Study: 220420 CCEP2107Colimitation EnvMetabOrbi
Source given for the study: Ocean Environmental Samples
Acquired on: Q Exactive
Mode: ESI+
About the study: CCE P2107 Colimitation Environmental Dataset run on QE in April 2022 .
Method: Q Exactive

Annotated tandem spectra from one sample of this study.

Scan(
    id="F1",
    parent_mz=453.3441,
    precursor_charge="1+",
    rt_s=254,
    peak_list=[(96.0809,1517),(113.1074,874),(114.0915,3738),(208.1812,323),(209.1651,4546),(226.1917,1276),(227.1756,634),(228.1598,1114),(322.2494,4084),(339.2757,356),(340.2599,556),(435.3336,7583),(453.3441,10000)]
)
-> Composition C24H45N4O4+; not identified further. Likely class: Lactams.
Peak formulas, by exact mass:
- 453.3441 precursor
- 435.3336 C24H43N4O3+ (H2O lost)
- 340.2599 C18H34N3O3+
- 339.2757 C18H35N4O2+
- 322.2494 C18H32N3O2+
- 228.1598 C12H22NO3+
- 227.1756 C12H23N2O2+
- 226.1917 C12H24N3O+
- 209.1651 C12H21N2O+
- 208.1812 C12H22N3+
- 114.0915 C6H12NO+
- 113.1074 C6H13N2+
- 96.0809 C6H10N+

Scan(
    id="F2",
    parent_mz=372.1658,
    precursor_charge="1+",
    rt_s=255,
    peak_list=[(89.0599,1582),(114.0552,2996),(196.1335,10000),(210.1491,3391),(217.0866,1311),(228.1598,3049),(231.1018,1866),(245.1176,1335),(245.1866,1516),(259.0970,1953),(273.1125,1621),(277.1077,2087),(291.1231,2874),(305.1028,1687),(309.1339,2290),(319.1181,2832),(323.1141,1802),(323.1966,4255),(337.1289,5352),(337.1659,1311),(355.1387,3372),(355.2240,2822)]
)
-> Composition C17H26NO8+; not identified further.
Peak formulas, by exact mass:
- 355.1387 C17H23O8+ (NH3 lost)
- 337.1289 C17H21O7+ (H2O + NH3 lost)
- 319.1181 C17H19O6+ (2 H2O + NH3 lost)
- 309.1339 C16H21O6+ (CH5NO2 lost)
- 305.1028 C16H17O6+ (CH9NO2 lost)
- 291.1231 C16H19O5+ (CH7NO3 lost)
- 277.1077 C15H17O5+ (C2H9NO3 lost)
- 273.1125 C16H17O4+ (CH9NO4 lost)
- 259.0970 C15H15O4+
- 245.1176 C15H17O3+
- 231.1018 C14H15O3+
- 228.1598 C12H22NO3+
- 210.1491 C12H20NO2+
- 196.1335 C11H18NO2+
- 89.0599 C4H9O2+

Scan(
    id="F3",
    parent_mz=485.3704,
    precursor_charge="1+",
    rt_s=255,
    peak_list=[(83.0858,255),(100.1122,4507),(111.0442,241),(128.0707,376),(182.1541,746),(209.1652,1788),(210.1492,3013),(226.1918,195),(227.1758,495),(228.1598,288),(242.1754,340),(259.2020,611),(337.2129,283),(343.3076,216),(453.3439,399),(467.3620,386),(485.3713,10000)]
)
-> C25H49N4O5+; most likely C25H48N4O5 as [M+H]+. No structure assigned.
Peak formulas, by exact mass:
- 485.3713 precursor
- 453.3439 C24H45N4O4+ (CH4O lost)
- 343.3076 C18H39N4O2+
- 259.2020 C13H27N2O3+
- 242.1754 C13H24NO3+
- 228.1598 C12H22NO3+
- 227.1758 C12H23N2O2+
- 226.1918 C12H24N3O+
- 210.1492 C12H20NO2+
- 209.1652 C12H21N2O+
- 182.1541 C11H20NO+
- 128.0707 C6H10NO2+
- 111.0442 C6H7O2+
- 100.1122 C6H14N+
- 83.0858 C6H11+

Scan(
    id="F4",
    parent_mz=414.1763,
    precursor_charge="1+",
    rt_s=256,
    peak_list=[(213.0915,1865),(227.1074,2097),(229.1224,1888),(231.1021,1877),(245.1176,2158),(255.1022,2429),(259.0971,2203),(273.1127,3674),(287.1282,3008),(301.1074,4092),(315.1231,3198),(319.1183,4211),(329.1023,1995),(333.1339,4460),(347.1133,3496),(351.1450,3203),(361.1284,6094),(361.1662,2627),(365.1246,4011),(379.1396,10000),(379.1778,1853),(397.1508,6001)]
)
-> C19H28NO9+; most likely C19H24O9 as [M+NH4]+. No structure assigned.
Peak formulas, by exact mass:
- 397.1508 C19H25O9+ (NH3 lost)
- 379.1396 C19H23O8+ (H2O + NH3 lost)
- 365.1246 C18H21O8+ (CH7NO lost)
- 361.1284 C19H21O7+ (2 H2O + NH3 lost)
- 351.1450 C18H23O7+ (CH5NO2 lost)
- 347.1133 C18H19O7+ (CH9NO2 lost)
- 333.1339 C18H21O6+ (CH7NO3 lost)
- 329.1023 C18H17O6+ (CH11NO3 lost)
- 319.1183 C17H19O6+ (C2H9NO3 lost)
- 315.1231 C18H19O5+ (CH9NO4 lost)
- 301.1074 C17H17O5+
- 287.1282 C17H19O4+
- 273.1127 C16H17O4+
- 255.1022 C16H15O3+
- 245.1176 C15H17O3+
- 231.1021 C14H15O3+
- 229.1224 C15H17O2+
- 227.1074 C15H15O2+
- 213.0915 C14H13O2+

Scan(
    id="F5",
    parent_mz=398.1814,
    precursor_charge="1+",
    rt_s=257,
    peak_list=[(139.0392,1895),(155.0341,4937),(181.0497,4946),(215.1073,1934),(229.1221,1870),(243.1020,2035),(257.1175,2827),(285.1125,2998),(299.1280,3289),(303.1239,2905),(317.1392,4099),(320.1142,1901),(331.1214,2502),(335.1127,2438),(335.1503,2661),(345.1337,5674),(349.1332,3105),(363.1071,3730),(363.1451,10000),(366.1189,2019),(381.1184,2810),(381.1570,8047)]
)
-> C19H28NO8+; most likely C19H24O8 as [M+NH4]+. No structure assigned.
Peak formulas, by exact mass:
- 363.1451 C19H23O7+ (H2O + NH3 lost)
- 345.1337 C19H21O6+ (2 H2O + NH3 lost)
- 335.1503 C18H23O6+ (CH5NO2 lost)
- 335.1127 C17H19O7+ (C2H9NO lost)
- 320.1142 C16H18NO6+ (C3H10O2 lost)
- 317.1392 C18H21O5+ (CH7NO3 lost)
- 303.1239 C17H19O5+ (C2H9NO3 lost)
- 299.1280 C18H19O4+ (CH9NO4 lost)
- 285.1125 C17H17O4+
- 257.1175 C16H17O3+
- 229.1221 C15H17O2+
- 215.1073 C14H15O2+
- 181.0497 C9H9O4+
- 155.0341 C7H7O4+
- 139.0392 C7H7O3+

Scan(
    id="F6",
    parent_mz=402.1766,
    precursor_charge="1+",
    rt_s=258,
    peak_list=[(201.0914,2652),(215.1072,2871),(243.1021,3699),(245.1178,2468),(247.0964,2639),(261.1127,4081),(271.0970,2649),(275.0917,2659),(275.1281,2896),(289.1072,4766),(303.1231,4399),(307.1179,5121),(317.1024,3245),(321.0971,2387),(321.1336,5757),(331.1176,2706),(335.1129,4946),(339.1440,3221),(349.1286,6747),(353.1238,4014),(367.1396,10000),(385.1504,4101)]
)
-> C18H28NO9+; most likely C18H24O9 as [M+NH4]+. No structure assigned.
Peak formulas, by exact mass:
- 385.1504 C18H25O9+ (NH3 lost)
- 367.1396 C18H23O8+ (H2O + NH3 lost)
- 353.1238 C17H21O8+ (CH7NO lost)
- 349.1286 C18H21O7+ (2 H2O + NH3 lost)
- 339.1440 C17H23O7+ (CH5NO2 lost)
- 335.1129 C17H19O7+ (CH9NO2 lost)
- 331.1176 C18H19O6+ (H9NO3 lost)
- 321.1336 C17H21O6+ (CH7NO3 lost)
- 321.0971 C16H17O7+ (C2H11NO2 lost)
- 317.1024 C17H17O6+ (CH11NO3 lost)
- 307.1179 C16H19O6+ (C2H9NO3 lost)
- 303.1231 C17H19O5+ (CH9NO4 lost)
- 289.1072 C16H17O5+
- 275.1281 C16H19O4+
- 275.0917 C15H15O5+
- 271.0970 C16H15O4+
- 261.1127 C15H17O4+
- 245.1178 C15H17O3+
- 243.1021 C15H15O3+
- 215.1072 C14H15O2+
- 201.0914 C13H13O2+

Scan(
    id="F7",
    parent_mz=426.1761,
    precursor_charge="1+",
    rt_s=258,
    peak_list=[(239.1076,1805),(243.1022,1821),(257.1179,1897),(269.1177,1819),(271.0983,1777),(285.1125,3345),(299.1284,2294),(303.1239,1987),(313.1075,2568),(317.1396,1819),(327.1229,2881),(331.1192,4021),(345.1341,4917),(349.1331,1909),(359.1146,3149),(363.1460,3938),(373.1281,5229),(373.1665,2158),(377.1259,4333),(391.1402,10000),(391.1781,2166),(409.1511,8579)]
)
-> C20H28NO9+; most likely C20H24O9 as [M+NH4]+. No structure assigned.
Peak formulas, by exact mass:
- 391.1402 C20H23O8+ (H2O + NH3 lost)
- 373.1281 C20H21O7+ (2 H2O + NH3 lost)
- 345.1341 C19H21O6+ (CH7NO3 lost)
- 327.1229 C19H19O5+ (CH9NO4 lost)
- 317.1396 C18H21O5+
- 313.1075 C18H17O5+
- 303.1239 C17H19O5+
- 299.1284 C18H19O4+
- 285.1125 C17H17O4+
- 269.1177 C17H17O3+
- 257.1179 C16H17O3+
- 243.1022 C15H15O3+

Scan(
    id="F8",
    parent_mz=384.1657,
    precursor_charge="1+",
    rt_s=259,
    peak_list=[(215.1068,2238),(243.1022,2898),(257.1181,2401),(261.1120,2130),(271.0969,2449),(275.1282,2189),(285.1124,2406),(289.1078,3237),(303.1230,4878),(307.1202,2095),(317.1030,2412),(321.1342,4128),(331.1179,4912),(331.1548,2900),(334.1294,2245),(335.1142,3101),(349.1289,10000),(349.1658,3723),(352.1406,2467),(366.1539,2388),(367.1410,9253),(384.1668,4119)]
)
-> Composition C18H26NO8+; not identified further.
Peak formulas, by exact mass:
- 384.1668 precursor
- 349.1289 C18H21O7+ (H2O + NH3 lost)
- 334.1294 C17H20NO6+ (CH6O2 lost)
- 331.1179 C18H19O6+ (2 H2O + NH3 lost)
- 321.1342 C17H21O6+ (CH5NO2 lost)
- 317.1030 C17H17O6+ (CH9NO2 lost)
- 303.1230 C17H19O5+ (CH7NO3 lost)
- 289.1078 C16H17O5+ (C2H9NO3 lost)
- 285.1124 C17H17O4+ (CH9NO4 lost)
- 275.1282 C16H19O4+
- 271.0969 C16H15O4+
- 261.1120 C15H17O4+
- 257.1181 C16H17O3+
- 243.1022 C15H15O3+
- 215.1068 C14H15O2+

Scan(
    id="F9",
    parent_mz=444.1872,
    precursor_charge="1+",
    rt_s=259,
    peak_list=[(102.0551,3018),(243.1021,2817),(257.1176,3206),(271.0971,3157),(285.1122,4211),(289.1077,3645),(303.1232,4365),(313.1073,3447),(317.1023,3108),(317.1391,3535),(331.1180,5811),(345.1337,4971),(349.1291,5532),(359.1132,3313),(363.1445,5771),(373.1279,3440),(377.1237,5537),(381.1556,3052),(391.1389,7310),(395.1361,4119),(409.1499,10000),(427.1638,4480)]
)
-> Composition C20H30NO10+; not identified further.
Peak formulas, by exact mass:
- 409.1499 C20H25O9+ (H2O + NH3 lost)
- 391.1389 C20H23O8+ (2 H2O + NH3 lost)
- 381.1556 C19H25O8+ (CH5NO2 lost)
- 377.1237 C19H21O8+ (CH9NO2 lost)
- 373.1279 C20H21O7+ (H9NO3 lost)
- 363.1445 C19H23O7+ (CH7NO3 lost)
- 359.1132 C19H19O7+ (CH11NO3 lost)
- 349.1291 C18H21O7+ (C2H9NO3 lost)
- 345.1337 C19H21O6+ (CH9NO4 lost)
- 331.1180 C18H19O6+
- 317.1391 C18H21O5+
- 317.1023 C17H17O6+
- 313.1073 C18H17O5+
- 303.1232 C17H19O5+
- 285.1122 C17H17O4+
- 243.1021 C15H15O3+

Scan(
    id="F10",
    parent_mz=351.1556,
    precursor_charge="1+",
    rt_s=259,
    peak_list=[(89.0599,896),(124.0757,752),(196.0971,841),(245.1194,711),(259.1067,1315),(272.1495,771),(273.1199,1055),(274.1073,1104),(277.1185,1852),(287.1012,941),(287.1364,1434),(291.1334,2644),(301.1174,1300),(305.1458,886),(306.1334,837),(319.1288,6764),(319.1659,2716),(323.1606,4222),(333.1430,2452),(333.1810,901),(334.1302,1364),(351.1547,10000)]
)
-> Best ion formula, uncertain: C17H23N2O6+.
Peak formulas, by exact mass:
- 351.1547 precursor
- 323.1606 C16H23N2O5+ (CO lost)
- 319.1288 C16H19N2O5+ (CH4O lost)
- 306.1334 C16H20NO5+ (CH3NO lost)
- 291.1334 C15H19N2O4+ (C2H4O2 lost)
- 287.1364 C13H21NO6+•
- 277.1185 C14H17N2O4+ (C3H6O2 lost)
- 274.1073 C15H16NO4+ (C2H7NO2 lost)
- 196.0971 C10H14NO3+
- 124.0757 C7H10NO+
- 89.0599 C4H9O2+

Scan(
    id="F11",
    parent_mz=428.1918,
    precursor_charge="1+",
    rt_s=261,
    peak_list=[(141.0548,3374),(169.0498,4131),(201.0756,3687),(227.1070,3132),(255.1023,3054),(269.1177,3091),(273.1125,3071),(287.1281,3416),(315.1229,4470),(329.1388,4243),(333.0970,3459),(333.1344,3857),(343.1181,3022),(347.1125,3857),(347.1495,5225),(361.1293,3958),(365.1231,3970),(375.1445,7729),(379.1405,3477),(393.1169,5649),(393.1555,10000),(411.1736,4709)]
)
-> C20H30NO9+; most likely C20H26O9 as [M+NH4]+. No structure assigned.
Peak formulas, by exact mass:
- 393.1555 C20H25O8+ (H2O + NH3 lost)
- 375.1445 C20H23O7+ (2 H2O + NH3 lost)
- 365.1231 C18H21O8+ (C2H9NO lost)
- 361.1293 C19H21O7+ (CH9NO2 lost)
- 347.1495 C19H23O6+ (CH7NO3 lost)
- 347.1125 C18H19O7+ (C2H11NO2 lost)
- 343.1181 C19H19O6+ (CH11NO3 lost)
- 333.1344 C18H21O6+ (C2H9NO3 lost)
- 333.0970 C17H17O7+ (C3H13NO2 lost)
- 329.1388 C19H21O5+ (CH9NO4 lost)
- 315.1229 C18H19O5+
- 287.1281 C17H19O4+
- 269.1177 C17H17O3+
- 227.1070 C15H15O2+
- 201.0756 C9H13O5+
- 169.0498 C8H9O4+
- 141.0548 C7H9O3+

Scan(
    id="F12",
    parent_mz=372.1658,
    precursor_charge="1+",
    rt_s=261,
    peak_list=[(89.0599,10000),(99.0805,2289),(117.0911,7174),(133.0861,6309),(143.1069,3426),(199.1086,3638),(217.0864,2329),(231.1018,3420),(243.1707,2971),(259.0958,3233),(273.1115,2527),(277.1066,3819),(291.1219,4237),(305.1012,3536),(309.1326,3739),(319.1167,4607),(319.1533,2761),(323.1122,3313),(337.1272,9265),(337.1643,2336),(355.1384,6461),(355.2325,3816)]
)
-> C17H26NO8+; most likely C17H22O8 as [M+NH4]+. No structure assigned.
Peak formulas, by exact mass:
- 355.1384 C17H23O8+ (NH3 lost)
- 323.1122 C16H19O7+ (CH7NO lost)
- 277.1066 C15H17O5+ (C2H9NO3 lost)
- 273.1115 C16H17O4+ (CH9NO4 lost)
- 259.0958 C15H15O4+
- 231.1018 C14H15O3+
- 143.1069 C8H15O2+
- 133.0861 C6H13O3+
- 117.0911 C6H13O2+
- 99.0805 C6H11O+
- 89.0599 C4H9O2+

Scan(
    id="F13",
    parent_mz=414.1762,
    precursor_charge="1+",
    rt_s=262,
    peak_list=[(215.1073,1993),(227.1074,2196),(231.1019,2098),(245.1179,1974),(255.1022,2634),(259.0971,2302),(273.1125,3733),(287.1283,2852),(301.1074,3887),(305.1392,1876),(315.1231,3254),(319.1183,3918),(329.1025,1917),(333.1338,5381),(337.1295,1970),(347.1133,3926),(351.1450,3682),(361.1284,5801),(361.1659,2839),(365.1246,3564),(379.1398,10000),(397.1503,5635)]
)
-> C19H28NO9+; most likely C19H24O9 as [M+NH4]+. No structure assigned.
Peak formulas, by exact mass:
- 397.1503 C19H25O9+ (NH3 lost)
- 379.1398 C19H23O8+ (H2O + NH3 lost)
- 365.1246 C18H21O8+ (CH7NO lost)
- 361.1284 C19H21O7+ (2 H2O + NH3 lost)
- 351.1450 C18H23O7+ (CH5NO2 lost)
- 347.1133 C18H19O7+ (CH9NO2 lost)
- 337.1295 C17H21O7+ (C2H7NO2 lost)
- 333.1338 C18H21O6+ (CH7NO3 lost)
- 329.1025 C18H17O6+ (CH11NO3 lost)
- 319.1183 C17H19O6+ (C2H9NO3 lost)
- 315.1231 C18H19O5+ (CH9NO4 lost)
- 305.1392 C17H21O5+
- 301.1074 C17H17O5+
- 287.1283 C17H19O4+
- 273.1125 C16H17O4+
- 255.1022 C16H15O3+
- 245.1179 C15H17O3+
- 231.1019 C14H15O3+
- 227.1074 C15H15O2+
- 215.1073 C14H15O2+

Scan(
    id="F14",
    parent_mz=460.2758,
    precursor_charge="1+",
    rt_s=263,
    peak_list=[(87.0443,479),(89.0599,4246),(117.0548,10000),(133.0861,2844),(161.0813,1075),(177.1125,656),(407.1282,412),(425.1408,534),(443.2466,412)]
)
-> C19H42NO11+; most likely C19H38O11 as [M+NH4]+. No structure assigned. Likely class: Carboxylic acids and derivatives.
Possible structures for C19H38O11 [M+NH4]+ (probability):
- COC(=O)COCCOCCOCCOCCOCCOCCOCCOCCO: 0.23
- O=C(O)CCOCCOCCOCCOCCOCCOCCOCCOCCO: 0.07
- none of these: 0.70
Peak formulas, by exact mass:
- 177.1125 C8H17O4+
- 161.0813 C7H13O4+
- 133.0861 C6H13O3+
- 117.0548 C5H9O3+
- 89.0599 C4H9O2+
- 87.0443 C4H7O2+

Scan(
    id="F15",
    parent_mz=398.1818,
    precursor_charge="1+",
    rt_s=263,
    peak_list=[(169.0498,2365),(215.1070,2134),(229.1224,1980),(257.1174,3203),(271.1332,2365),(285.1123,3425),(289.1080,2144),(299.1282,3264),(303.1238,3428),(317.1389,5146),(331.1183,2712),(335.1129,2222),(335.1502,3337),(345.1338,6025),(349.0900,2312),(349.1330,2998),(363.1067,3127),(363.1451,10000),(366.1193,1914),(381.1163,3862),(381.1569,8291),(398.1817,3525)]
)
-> C19H28NO8+; most likely C19H24O8 as [M+NH4]+. No structure assigned.
Peak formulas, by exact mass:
- 398.1817 precursor
- 363.1451 C19H23O7+ (H2O + NH3 lost)
- 345.1338 C19H21O6+ (2 H2O + NH3 lost)
- 335.1502 C18H23O6+ (CH5NO2 lost)
- 335.1129 C17H19O7+ (C2H9NO lost)
- 331.1183 C18H19O6+ (CH9NO2 lost)
- 317.1389 C18H21O5+ (CH7NO3 lost)
- 303.1238 C17H19O5+ (C2H9NO3 lost)
- 299.1282 C18H19O4+ (CH9NO4 lost)
- 289.1080 C16H17O5+
- 285.1123 C17H17O4+
- 271.1332 C17H19O3+
- 257.1174 C16H17O3+
- 229.1224 C15H17O2+
- 215.1070 C14H15O2+
- 169.0498 C8H9O4+

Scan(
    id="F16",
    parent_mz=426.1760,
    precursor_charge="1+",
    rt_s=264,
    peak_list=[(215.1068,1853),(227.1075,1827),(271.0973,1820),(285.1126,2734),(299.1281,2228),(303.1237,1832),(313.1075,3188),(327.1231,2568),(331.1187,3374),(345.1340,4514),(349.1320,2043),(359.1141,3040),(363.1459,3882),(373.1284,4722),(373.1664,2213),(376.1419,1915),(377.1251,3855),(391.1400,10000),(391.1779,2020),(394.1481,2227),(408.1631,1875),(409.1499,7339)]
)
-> C20H28NO9+; most likely C20H24O9 as [M+NH4]+. No structure assigned.
Peak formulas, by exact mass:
- 409.1499 C20H25O9+ (NH3 lost)
- 391.1400 C20H23O8+ (H2O + NH3 lost)
- 373.1284 C20H21O7+ (2 H2O + NH3 lost)
- 345.1340 C19H21O6+ (CH7NO3 lost)
- 331.1187 C18H19O6+ (C2H9NO3 lost)
- 327.1231 C19H19O5+ (CH9NO4 lost)
- 313.1075 C18H17O5+
- 303.1237 C17H19O5+
- 299.1281 C18H19O4+
- 285.1126 C17H17O4+
- 227.1075 C15H15O2+
- 215.1068 C14H15O2+

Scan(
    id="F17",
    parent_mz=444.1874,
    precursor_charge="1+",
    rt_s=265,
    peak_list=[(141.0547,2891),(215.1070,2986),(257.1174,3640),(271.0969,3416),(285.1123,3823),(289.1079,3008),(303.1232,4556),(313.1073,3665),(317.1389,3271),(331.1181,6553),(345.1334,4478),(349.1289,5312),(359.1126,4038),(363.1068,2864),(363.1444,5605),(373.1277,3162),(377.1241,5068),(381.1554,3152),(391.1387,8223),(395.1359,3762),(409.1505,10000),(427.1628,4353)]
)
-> C20H30NO10+; most likely C20H26O10 as [M+NH4]+. No structure assigned.
Peak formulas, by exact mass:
- 409.1505 C20H25O9+ (H2O + NH3 lost)
- 391.1387 C20H23O8+ (2 H2O + NH3 lost)
- 381.1554 C19H25O8+ (CH5NO2 lost)
- 377.1241 C19H21O8+ (CH9NO2 lost)
- 373.1277 C20H21O7+ (H9NO3 lost)
- 363.1444 C19H23O7+ (CH7NO3 lost)
- 363.1068 C18H19O8+ (C2H11NO2 lost)
- 359.1126 C19H19O7+ (CH11NO3 lost)
- 349.1289 C18H21O7+ (C2H9NO3 lost)
- 345.1334 C19H21O6+ (CH9NO4 lost)
- 331.1181 C18H19O6+
- 317.1389 C18H21O5+
- 313.1073 C18H17O5+
- 303.1232 C17H19O5+
- 285.1123 C17H17O4+
- 215.1070 C14H15O2+
- 141.0547 C7H9O3+

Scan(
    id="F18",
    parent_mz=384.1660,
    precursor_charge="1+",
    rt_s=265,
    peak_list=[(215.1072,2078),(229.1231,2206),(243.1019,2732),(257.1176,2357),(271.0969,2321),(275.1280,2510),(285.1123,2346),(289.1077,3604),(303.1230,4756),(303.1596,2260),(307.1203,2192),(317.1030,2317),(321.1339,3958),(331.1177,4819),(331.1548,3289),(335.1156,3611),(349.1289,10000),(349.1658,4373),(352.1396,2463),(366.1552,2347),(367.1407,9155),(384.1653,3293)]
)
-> Composition C18H26NO8+; not identified further.
Peak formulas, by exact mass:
- 384.1653 precursor
- 366.1552 C18H24NO7+ (H2O lost)
- 352.1396 C17H22NO7+ (CH4O lost)
- 349.1289 C18H21O7+ (H2O + NH3 lost)
- 331.1177 C18H19O6+ (2 H2O + NH3 lost)
- 321.1339 C17H21O6+ (CH5NO2 lost)
- 317.1030 C17H17O6+ (CH9NO2 lost)
- 303.1230 C17H19O5+ (CH7NO3 lost)
- 289.1077 C16H17O5+ (C2H9NO3 lost)
- 285.1123 C17H17O4+ (CH9NO4 lost)
- 275.1280 C16H19O4+
- 271.0969 C16H15O4+
- 257.1176 C16H17O3+
- 243.1019 C15H15O3+
- 229.1231 C15H17O2+
- 215.1072 C14H15O2+

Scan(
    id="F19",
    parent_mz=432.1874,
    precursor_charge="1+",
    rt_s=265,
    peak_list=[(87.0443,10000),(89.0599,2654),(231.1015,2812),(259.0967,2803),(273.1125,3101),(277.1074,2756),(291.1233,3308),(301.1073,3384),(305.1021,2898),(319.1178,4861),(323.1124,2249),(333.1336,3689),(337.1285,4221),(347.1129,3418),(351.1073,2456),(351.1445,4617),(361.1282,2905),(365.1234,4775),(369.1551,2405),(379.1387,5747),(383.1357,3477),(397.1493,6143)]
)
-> C19H30NO10+; most likely C19H26O10 as [M+NH4]+. No structure assigned.
Peak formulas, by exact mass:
- 397.1493 C19H25O9+ (H2O + NH3 lost)
- 379.1387 C19H23O8+ (2 H2O + NH3 lost)
- 369.1551 C18H25O8+ (CH5NO2 lost)
- 365.1234 C18H21O8+ (CH9NO2 lost)
- 361.1282 C19H21O7+ (H9NO3 lost)
- 351.1445 C18H23O7+ (CH7NO3 lost)
- 351.1073 C17H19O8+ (C2H11NO2 lost)
- 347.1129 C18H19O7+ (CH11NO3 lost)
- 337.1285 C17H21O7+ (C2H9NO3 lost)
- 333.1336 C18H21O6+ (CH9NO4 lost)
- 323.1124 C16H19O7+
- 319.1178 C17H19O6+
- 305.1021 C16H17O6+
- 301.1073 C17H17O5+
- 291.1233 C16H19O5+
- 273.1125 C16H17O4+
- 231.1015 C14H15O3+
- 89.0599 C4H9O2+
- 87.0443 C4H7O2+

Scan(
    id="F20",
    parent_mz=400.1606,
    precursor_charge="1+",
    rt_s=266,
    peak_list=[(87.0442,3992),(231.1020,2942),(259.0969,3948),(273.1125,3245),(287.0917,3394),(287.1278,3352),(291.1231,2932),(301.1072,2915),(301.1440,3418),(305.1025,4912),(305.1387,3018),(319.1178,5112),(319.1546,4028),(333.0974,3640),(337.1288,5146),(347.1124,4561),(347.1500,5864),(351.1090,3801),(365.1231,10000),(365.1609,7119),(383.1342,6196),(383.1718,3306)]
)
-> C18H26NO9+; most likely C18H22O9 as [M+NH4]+. No structure assigned.
Peak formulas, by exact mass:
- 383.1342 C18H23O9+ (NH3 lost)
- 365.1231 C18H21O8+ (H2O + NH3 lost)
- 347.1124 C18H19O7+ (2 H2O + NH3 lost)
- 337.1288 C17H21O7+ (CH5NO2 lost)
- 333.0974 C17H17O7+ (CH9NO2 lost)
- 319.1178 C17H19O6+ (CH7NO3 lost)
- 305.1387 C17H21O5+ (CH5NO4 lost)
- 305.1025 C16H17O6+ (C2H9NO3 lost)
- 301.1072 C17H17O5+ (CH9NO4 lost)
- 291.1231 C16H19O5+
- 287.1278 C17H19O4+
- 287.0917 C16H15O5+
- 273.1125 C16H17O4+
- 259.0969 C15H15O4+
- 231.1020 C14H15O3+
- 87.0442 C4H7O2+

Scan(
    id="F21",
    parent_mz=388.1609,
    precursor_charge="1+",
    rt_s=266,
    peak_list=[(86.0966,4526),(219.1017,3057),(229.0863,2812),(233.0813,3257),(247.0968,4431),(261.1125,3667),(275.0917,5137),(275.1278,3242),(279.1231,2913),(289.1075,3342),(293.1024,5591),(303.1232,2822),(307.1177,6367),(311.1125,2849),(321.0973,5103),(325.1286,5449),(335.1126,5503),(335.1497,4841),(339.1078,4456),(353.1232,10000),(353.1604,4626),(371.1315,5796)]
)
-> Composition C17H26NO9+; not identified further.
Peak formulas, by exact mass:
- 353.1232 C17H21O8+ (H2O + NH3 lost)
- 339.1078 C16H19O8+ (CH7NO lost)
- 335.1126 C17H19O7+ (2 H2O + NH3 lost)
- 325.1286 C16H21O7+ (CH5NO2 lost)
- 321.0973 C16H17O7+ (CH9NO2 lost)
- 311.1125 C15H19O7+ (C2H7NO2 lost)
- 307.1177 C16H19O6+ (CH7NO3 lost)
- 293.1024 C15H17O6+ (C2H9NO3 lost)
- 289.1075 C16H17O5+ (CH9NO4 lost)
- 279.1231 C15H19O5+
- 275.1278 C16H19O4+
- 275.0917 C15H15O5+
- 261.1125 C15H17O4+
- 247.0968 C14H15O4+
- 229.0863 C14H13O3+
- 219.1017 C13H15O3+

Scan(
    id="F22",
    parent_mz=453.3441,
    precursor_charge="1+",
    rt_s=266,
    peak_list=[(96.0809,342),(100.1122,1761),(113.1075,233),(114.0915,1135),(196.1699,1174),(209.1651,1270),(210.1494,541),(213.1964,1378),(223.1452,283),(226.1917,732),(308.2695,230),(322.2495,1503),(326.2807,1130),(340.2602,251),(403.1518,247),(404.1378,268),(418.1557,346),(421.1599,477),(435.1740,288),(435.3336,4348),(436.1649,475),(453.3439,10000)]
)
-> Composition C24H45N4O4+; not identified further. Likely class: Lactams.
Peak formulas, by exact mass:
- 453.3439 precursor
- 435.3336 C24H43N4O3+ (H2O lost)
- 340.2602 C18H34N3O3+
- 326.2807 C18H36N3O2+
- 322.2495 C18H32N3O2+
- 308.2695 C18H34N3O+
- 226.1917 C12H24N3O+
- 223.1452 C12H19N2O2+
- 213.1964 C12H25N2O+
- 210.1494 C12H20NO2+
- 209.1651 C12H21N2O+
- 196.1699 C12H22NO+
- 114.0915 C6H12NO+
- 113.1075 C6H13N2+
- 100.1122 C6H14N+
- 96.0809 C6H10N+

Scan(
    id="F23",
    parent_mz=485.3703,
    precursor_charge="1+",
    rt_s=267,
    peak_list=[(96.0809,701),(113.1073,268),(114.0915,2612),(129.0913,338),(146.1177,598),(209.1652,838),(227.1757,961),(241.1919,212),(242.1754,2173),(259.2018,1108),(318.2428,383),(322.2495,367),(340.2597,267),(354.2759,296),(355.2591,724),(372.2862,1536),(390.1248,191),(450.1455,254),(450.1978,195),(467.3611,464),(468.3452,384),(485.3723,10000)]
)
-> C25H49N4O5+; most likely C25H48N4O5 as [M+H]+. No structure assigned.
Possible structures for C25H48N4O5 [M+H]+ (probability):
- COC(=O)CCCCCNC(=O)CCCCCNC(=O)CCCCCNC(=O)CCCCCN (in silico): 0.21
- none of these: 0.79
Peak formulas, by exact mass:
- 485.3723 precursor
- 372.2862 C19H38N3O4+
- 355.2591 C19H35N2O4+
- 354.2759 C19H36N3O3+
- 340.2597 C18H34N3O3+
- 322.2495 C18H32N3O2+
- 259.2018 C13H27N2O3+
- 242.1754 C13H24NO3+
- 241.1919 C13H25N2O2+
- 227.1757 C12H23N2O2+
- 209.1652 C12H21N2O+
- 146.1177 C7H16NO2+
- 129.0913 C7H13O2+
- 114.0915 C6H12NO+
- 113.1073 C6H13N2+
- 96.0809 C6H10N+

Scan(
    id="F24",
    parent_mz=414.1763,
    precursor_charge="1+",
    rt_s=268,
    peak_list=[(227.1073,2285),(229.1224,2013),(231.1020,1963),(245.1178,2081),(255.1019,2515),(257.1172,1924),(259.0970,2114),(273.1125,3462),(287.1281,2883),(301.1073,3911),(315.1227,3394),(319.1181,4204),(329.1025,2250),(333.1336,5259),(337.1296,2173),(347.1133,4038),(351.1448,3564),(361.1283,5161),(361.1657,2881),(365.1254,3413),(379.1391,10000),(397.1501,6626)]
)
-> C19H28NO9+; most likely C19H24O9 as [M+NH4]+. No structure assigned.
Peak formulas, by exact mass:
- 397.1501 C19H25O9+ (NH3 lost)
- 379.1391 C19H23O8+ (H2O + NH3 lost)
- 361.1283 C19H21O7+ (2 H2O + NH3 lost)
- 351.1448 C18H23O7+ (CH5NO2 lost)
- 347.1133 C18H19O7+ (CH9NO2 lost)
- 333.1336 C18H21O6+ (CH7NO3 lost)
- 329.1025 C18H17O6+ (CH11NO3 lost)
- 319.1181 C17H19O6+ (C2H9NO3 lost)
- 315.1227 C18H19O5+ (CH9NO4 lost)
- 301.1073 C17H17O5+
- 287.1281 C17H19O4+
- 273.1125 C16H17O4+
- 257.1172 C16H17O3+
- 255.1019 C16H15O3+
- 245.1178 C15H17O3+
- 231.1020 C14H15O3+
- 229.1224 C15H17O2+
- 227.1073 C15H15O2+

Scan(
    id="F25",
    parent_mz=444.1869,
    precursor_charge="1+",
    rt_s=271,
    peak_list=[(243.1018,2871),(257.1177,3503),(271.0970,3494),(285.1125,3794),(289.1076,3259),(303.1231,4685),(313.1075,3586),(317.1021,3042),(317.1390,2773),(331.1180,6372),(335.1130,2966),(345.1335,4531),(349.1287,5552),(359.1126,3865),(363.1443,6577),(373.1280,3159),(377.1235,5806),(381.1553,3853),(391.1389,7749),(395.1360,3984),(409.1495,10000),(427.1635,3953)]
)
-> C20H30NO10+; most likely C20H26O10 as [M+NH4]+. No structure assigned.
Peak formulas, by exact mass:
- 409.1495 C20H25O9+ (H2O + NH3 lost)
- 391.1389 C20H23O8+ (2 H2O + NH3 lost)
- 381.1553 C19H25O8+ (CH5NO2 lost)
- 377.1235 C19H21O8+ (CH9NO2 lost)
- 373.1280 C20H21O7+ (H9NO3 lost)
- 363.1443 C19H23O7+ (CH7NO3 lost)
- 359.1126 C19H19O7+ (CH11NO3 lost)
- 349.1287 C18H21O7+ (C2H9NO3 lost)
- 345.1335 C19H21O6+ (CH9NO4 lost)
- 335.1130 C17H19O7+
- 331.1180 C18H19O6+
- 317.1390 C18H21O5+
- 317.1021 C17H17O6+
- 313.1075 C18H17O5+
- 303.1231 C17H19O5+
- 285.1125 C17H17O4+
- 243.1018 C15H15O3+
